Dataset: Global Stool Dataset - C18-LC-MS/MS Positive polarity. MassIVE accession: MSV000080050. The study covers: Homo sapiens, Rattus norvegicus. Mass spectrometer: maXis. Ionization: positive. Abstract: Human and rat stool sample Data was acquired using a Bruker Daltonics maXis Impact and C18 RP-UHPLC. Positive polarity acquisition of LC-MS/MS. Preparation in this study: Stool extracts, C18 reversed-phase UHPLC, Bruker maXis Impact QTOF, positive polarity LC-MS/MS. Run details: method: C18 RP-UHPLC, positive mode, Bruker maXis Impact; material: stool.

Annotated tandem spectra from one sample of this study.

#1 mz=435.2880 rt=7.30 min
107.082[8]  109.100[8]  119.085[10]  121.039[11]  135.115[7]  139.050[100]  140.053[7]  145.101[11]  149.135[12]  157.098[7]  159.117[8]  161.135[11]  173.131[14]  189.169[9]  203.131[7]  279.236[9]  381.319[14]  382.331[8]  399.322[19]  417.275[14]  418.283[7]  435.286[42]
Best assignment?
Composition C27H40NaO3+; not identified further. This ion alone may not settle the call. Estimated probability 0.91.
Peaks: 435.286 C27H40NaO3+ (precursor) | 417.275 C27H38NaO2+ (loss of H2O) | 159.117 C12H15+ | 119.085 C9H11+

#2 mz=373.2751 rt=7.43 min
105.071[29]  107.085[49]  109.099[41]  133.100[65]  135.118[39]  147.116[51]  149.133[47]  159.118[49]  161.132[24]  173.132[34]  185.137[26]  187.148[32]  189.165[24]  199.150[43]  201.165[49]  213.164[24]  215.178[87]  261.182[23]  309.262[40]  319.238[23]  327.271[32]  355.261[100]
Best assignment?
Composition C24H37O3+; not identified further. Class: Steroids and steroid derivatives. Estimated probability 1.00.
Peaks: 355.261 C24H35O2+ (loss of H2O) | 327.271 C23H35O+ (loss of CH2O2) | 215.178 C16H23+ | 213.164 C16H21+ | 201.165 C15H21+ | 199.150 C15H19+ | 189.165 C14H21+ | 187.148 C14H19+ | 173.132 C13H17+ | 161.132 C12H17+ | 159.118 C12H15+ | 149.133 C11H17+ | 147.116 C11H15+ | 135.118 C10H15+ | 133.100 C10H13+ | 107.085 C8H11+ | 105.071 C8H9+

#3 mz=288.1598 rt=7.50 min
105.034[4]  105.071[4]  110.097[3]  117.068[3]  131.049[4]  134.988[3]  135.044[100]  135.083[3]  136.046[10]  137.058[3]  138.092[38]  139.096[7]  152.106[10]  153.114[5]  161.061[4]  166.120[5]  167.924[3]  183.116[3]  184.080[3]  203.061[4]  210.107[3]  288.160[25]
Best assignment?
Tentative: Piperanine (C17H21NO3, [M+H]+), C(=O)(C=CCCc1ccc2c(c1)OCO2)N1CCCCC1, or a close isomer. Class: Benzodioxoles.
Peaks: 288.160 C17H22NO3+ (precursor) | 161.061 C10H9O2+ | 152.106 C9H14NO+ | 138.092 C8H12NO+ | 135.044 C8H7O2+ | 131.049 C9H7O+ | 117.068 C9H9+ | 110.097 C7H12N+ | 105.034 C7H5O+

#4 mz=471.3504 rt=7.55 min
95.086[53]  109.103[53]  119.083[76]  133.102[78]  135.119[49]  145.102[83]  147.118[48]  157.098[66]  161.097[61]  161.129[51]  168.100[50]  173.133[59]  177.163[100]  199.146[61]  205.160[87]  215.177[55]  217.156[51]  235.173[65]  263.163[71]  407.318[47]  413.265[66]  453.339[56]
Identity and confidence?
Composition C30H47O4+; not identified further. Estimated probability 0.94.
Peaks: 453.339 C30H45O3+ (loss of H2O) | 413.265 C26H37O4+ (loss of C4H10) | 407.318 C25H43O4+ (loss of C5H4) | 263.163 C16H23O3+ | 205.160 C14H21O+ | 199.146 C15H19+ | 177.163 C13H21+ | 173.133 C13H17+ | 161.097 C11H13O+ | 147.118 C11H15+ | 145.102 C11H13+ | 133.102 C10H13+ | 109.103 C8H13+ | 95.086 C7H11+

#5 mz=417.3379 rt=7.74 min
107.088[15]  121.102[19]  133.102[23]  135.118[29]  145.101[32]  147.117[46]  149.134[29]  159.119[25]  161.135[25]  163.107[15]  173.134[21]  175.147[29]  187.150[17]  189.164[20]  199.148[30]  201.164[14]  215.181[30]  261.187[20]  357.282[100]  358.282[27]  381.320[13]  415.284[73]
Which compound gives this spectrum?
Composition C27H45O3+; not identified further. Class: Steroids and steroid derivatives. Estimated probability 0.96.
Chance of each structure for C27H46O4 [M+H-H2O]+: 7beta-isopropylchenodeoxycholic acid, CC(CCC(=O)O)C1CCC2C3C(CCC12C)C1(C)CCC(O)CC1CC3(O)C(C)C 0.06 | CC(C)OC1CC2CC(O)CCC2(C)C2CCC3(C)C(C(C)CCC(=O)O)CCC3C12 0.05 | CC(C)OC1CCC2(C)C(C1)CC(O)C1C2CCC2(C)C(C(C)CCC(=O)O)CCC12 0.04 | something else 0.85
Peaks: 357.282 C24H37O2+ (loss of C3H8O) | 261.187 C17H25O2+ | 215.181 C16H23+ | 201.164 C15H21+ | 199.148 C15H19+ | 189.164 C14H21+ | 187.150 C14H19+ | 175.147 C13H19+ | 173.134 C13H17+ | 149.134 C11H17+ | 147.117 C11H15+ | 145.101 C11H13+ | 135.118 C10H15+ | 133.102 C10H13+ | 121.102 C9H13+
